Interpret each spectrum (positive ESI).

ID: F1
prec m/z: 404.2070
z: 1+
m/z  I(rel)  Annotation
69.035  5
93.071  6  C7H9+
105.071  43  C8H9+
121.065  30  C8H9O+
129.055  5  C6H9O3+
147.065  7  C6H11O4+
267.123  17  C14H19O5+
281.100  3
369.171  4
387.181  100  C22H27O6+
404.207  30  C22H30NO6+ precursor
Annotation: C22H30NO6+; most likely C22H26O6 as [M+NH4]+. No structure assigned. Eluted at 0.5 min.
Ranked candidates for C22H26O6 [M+NH4]+: Cc1ccc(C2OC3COC(c4ccc(C)cc4)OC3C(C(O)CO)O2)cc1 (0.47); Cc1cccc(C2OC3COC(c4cccc(C)c4)OC3C(C(O)CO)O2)c1 (0.06); Cc1ccccc1C1OC2COC(c3ccccc3C)OC2C(C(O)CO)O1 (0.05); Cc1ccc(C2OCC(C3OC(c4ccc(C)cc4)OC3C(O)CO)O2)cc1 (0.04); other (0.38)

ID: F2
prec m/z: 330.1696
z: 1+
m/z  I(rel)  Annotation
91.055  81  C7H7+
121.029  4
149.024  100  C8H5O3+
205.086  37  C12H13O3+
239.069  3
313.144  78  C19H21O4+
330.167  6  C19H24NO4+ precursor
Annotation: [M+NH4]+ of C19H20O4: Benzyl butyl phthalate, CCCCOC(=O)c1ccccc1C(=O)OCc1ccccc1, or an isomer much like it. Eluted at 1.1 min.
Ranked candidates for C19H20O4 [M+NH4]+: Benzyl butyl phthalate, CCCCOC(=O)c1ccccc1C(=O)OCc1ccccc1 (0.99); other (0.01)

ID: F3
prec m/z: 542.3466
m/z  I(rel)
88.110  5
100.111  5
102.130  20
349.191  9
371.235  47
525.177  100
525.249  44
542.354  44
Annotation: Unassigned. Eluted at 1.3 min.

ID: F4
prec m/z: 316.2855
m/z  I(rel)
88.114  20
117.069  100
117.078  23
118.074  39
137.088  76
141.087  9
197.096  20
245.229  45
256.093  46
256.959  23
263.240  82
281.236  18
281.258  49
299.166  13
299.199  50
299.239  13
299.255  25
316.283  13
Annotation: No annotation. Eluted at 1.5 min.

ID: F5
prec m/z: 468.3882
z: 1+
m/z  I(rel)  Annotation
89.061  8
133.085  10
177.112  8
195.116  2
283.174  53  C12H27O7+
367.048  3
451.360  20  C24H51O7+
468.388  100  C24H54NO7+ precursor
Annotation: C24H54NO7+; most likely C24H50O7 as [M+NH4]+. No structure assigned. Eluted at 1.6 min.
Ranked candidates for C24H50O7 [M+NH4]+: Hexaethylene glycol monododecyl ether, CCCCCCCCCCCCOCCOCCOCCOCCOCCOCCO (0.45); CCCCCCCCCCC(C)OCCOCCOCCOCCOCCOCCO (in silico) (0.04); CCCCCCCC(CCCC)OCCOCCOCCOCCOCCOCCO (0.03); other (0.48)

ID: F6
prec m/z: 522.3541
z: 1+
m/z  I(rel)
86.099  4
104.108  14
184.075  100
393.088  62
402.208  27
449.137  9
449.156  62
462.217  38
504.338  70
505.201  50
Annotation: LPC 18:1, C26H52NO7P, [M+H]+; lysophosphatidylcholine by its class-specific fragments. Double-bond position and branching are not determined. Eluted at 1.8 min.

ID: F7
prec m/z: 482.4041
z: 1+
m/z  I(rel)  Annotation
89.061  8
133.086  12
177.111  7
195.122  2
239.148  2
283.174  61  C12H27O7+
465.378  18  C25H53O7+
482.404  100  C25H56NO7+ precursor
Annotation: C25H56NO7+; most likely C25H52O7 as [M+NH4]+. No structure assigned. Eluted at 2.0 min.
Ranked candidates for C25H52O7 [M+NH4]+: CCCCCCCCCCCCCOCCOCCOCCOCCOCCOCCO (0.22); CCCCCCCCCCCC(C)OCCOCCOCCOCCOCCOCCO (in silico) (0.10); other (0.68)

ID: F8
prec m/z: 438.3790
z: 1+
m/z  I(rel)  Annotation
89.060  11
133.086  19
151.095  4
177.112  7
239.150  99  C10H23O6+
421.353  48  C23H49O6+
438.378  100  C23H52NO6+ precursor
Annotation: C23H52NO6+; most likely C23H48O6 as [M+NH4]+. No structure assigned. Eluted at 2.1 min.
Ranked candidates for C23H48O6 [M+NH4]+: 2-[2-[2-[2-(2-tridecoxyethoxy)ethoxy]ethoxy]ethoxy]ethanol, CCCCCCCCCCCCCOCCOCCOCCOCCOCCO (0.20); CCCCCCCCCCCC(C)OCCOCCOCCOCCOCCO (in silico) (0.08); CC(C)CC(C)CCCC(C)CCOCCOCCOCCOCCOCCO (0.03); other (0.69)

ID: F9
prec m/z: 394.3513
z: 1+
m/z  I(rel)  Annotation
89.061  15
133.086  17
151.098  4
177.112  5
195.122  100  C8H19O5+
377.326  73  C21H45O5+
394.353  52  C21H48NO5+ precursor
Annotation: C21H48NO5+; most likely C21H44O5 as [M+NH4]+. No structure assigned. Likely class: Organooxygen compounds. Eluted at 2.1 min.
Ranked candidates for C21H44O5 [M+NH4]+: 2-[2-[2-(2-tridecoxyethoxy)ethoxy]ethoxy]ethanol, CCCCCCCCCCCCCOCCOCCOCCOCCO (0.26); 2-[2-[2-[2-(11-methyldodecoxy)ethoxy]ethoxy]ethoxy]ethanol, CC(C)CCCCCCCCCCOCCOCCOCCOCCO (0.03); other (0.71)

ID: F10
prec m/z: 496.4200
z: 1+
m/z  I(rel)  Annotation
89.060  6
133.086  9
177.113  4
195.120  3
283.175  48  C12H27O7+
479.390  11
496.422  100  C26H58NO7+ precursor
Annotation: C26H58NO7+; most likely C26H54O7 as [M+NH4]+. No structure assigned. Likely class: Organooxygen compounds. Eluted at 2.4 min.
Ranked candidates for C26H54O7 [M+NH4]+: 3,6,9,12,15,18-Hexaoxadotriacontan-1-ol, CCCCCCCCCCCCCCOCCOCCOCCOCCOCCOCCO (0.30); CCCCCCCCCCCCC(C)OCCOCCOCCOCCOCCOCCO (in silico) (0.07); other (0.63)

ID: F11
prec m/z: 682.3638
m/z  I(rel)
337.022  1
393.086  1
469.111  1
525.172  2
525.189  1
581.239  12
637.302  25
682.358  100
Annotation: No confident match or formula. Eluted at 2.5 min.

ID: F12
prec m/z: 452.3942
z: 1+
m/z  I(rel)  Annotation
89.060  8
133.086  15
177.113  8
195.123  3
239.150  95  C10H23O6+
435.370  40  C24H51O6+
452.395  100  C24H54NO6+ precursor
Annotation: C24H54NO6+; most likely C24H50O6 as [M+NH4]+. No structure assigned. Eluted at 2.5 min.
Ranked candidates for C24H50O6 [M+NH4]+: CCCCCCCCCCCCCCOCCOCCOCCOCCOCCO (0.43); CCCCCCCCCCCCC(C)OCCOCCOCCOCCOCCO (in silico) (0.05); other (0.52)

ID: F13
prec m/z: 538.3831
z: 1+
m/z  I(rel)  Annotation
86.096  1  C5H12N+
104.106  8  C5H14NO+
125.004  1
163.015  1  C5H8O4P+
184.074  18  C5H15NO4P+
269.132  2
283.267  4
520.380  15  C27H55NO6P+
521.392  3
538.388  100  C27H57NO7P+ precursor
Annotation: LPC 19:0, C27H56NO7P, [M+H]+; lysophosphatidylcholine by its class-specific fragments. The spectrum gives chain length, not branching or attachment site. Eluted at 2.7 min.

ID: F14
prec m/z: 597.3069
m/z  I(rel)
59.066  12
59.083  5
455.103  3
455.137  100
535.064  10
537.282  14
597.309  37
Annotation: Not annotated. Eluted at 2.9 min.

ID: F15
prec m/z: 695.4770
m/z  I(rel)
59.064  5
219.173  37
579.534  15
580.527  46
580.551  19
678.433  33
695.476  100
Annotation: Unassigned. Eluted at 4.0 min.

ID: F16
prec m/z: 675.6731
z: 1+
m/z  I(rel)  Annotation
184.076  4
303.304  6  C22H39+
321.317  10  C22H41O+
338.341  100  C22H44NO+
675.678  53  C44H87N2O2+ precursor
Annotation: Ion formula C44H87N2O2+; adduct and structure open. Eluted at 4.4 min.

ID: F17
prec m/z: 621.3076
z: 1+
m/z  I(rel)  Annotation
215.142  2  C15H19O+
223.051  7
271.207  5  C19H27O+
279.113  6
297.122  1
335.177  7
397.058  3  C17H19O7P2+
433.153  2  C19H31O7P2+
453.122  10  C21H27O7P2+
509.185  34  C25H35O7P2+
565.246  21  C29H43O7P2+
621.309  100  C33H51O7P2+ precursor
Annotation: C33H51O7P2+; most likely C33H50O7P2 as [M+H]+. No structure assigned. Eluted at 4.6 min.
Ranked candidates for C33H50O7P2 [M+H]+: CC(C)(C)c1ccc(OP2OCC3(CO2)COP(=O)(Oc2ccc(C(C)(C)C)cc2C(C)(C)C)OC3)c(C(C)(C)C)c1 (0.30); CC(C)(C)c1ccc(OP2(=O)OCC3(CO2)COP(=O)(c2ccc(C(C)(C)C)cc2C(C)(C)C)OC3)c(C(C)(C)C)c1 (in silico) (0.04); other (0.66)

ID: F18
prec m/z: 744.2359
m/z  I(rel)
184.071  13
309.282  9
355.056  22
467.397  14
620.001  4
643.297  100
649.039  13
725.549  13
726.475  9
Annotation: Unknown. Eluted at 4.8 min.

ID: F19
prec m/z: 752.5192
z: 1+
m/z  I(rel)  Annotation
132.141  1
146.982  2  C2H5NaO4P+
547.471  5
569.455  13
693.445  16  C37H67NaO8P+
752.515  100  C40H76NNaO8P+ precursor
Annotation: C40H76NNaO8P+; most likely C40H76NO8P as [M+Na]+. No structure assigned. Eluted at 5.4 min.

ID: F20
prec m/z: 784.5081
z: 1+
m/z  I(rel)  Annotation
313.274  7  C19H37O3+
577.501  3
599.500  100
766.568  9
784.517  76  C42H75NO10P+ precursor
Annotation: Level 3: PS 36:4 | C42H74NO10P | [M+H]+. Sum composition; the individual chains are not resolved. Eluted at 5.4 min.

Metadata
Organism: Homo sapiens
Treatment: vehicle control (untreated)
Material: white adipose tissue
Method: positive ion mode
Data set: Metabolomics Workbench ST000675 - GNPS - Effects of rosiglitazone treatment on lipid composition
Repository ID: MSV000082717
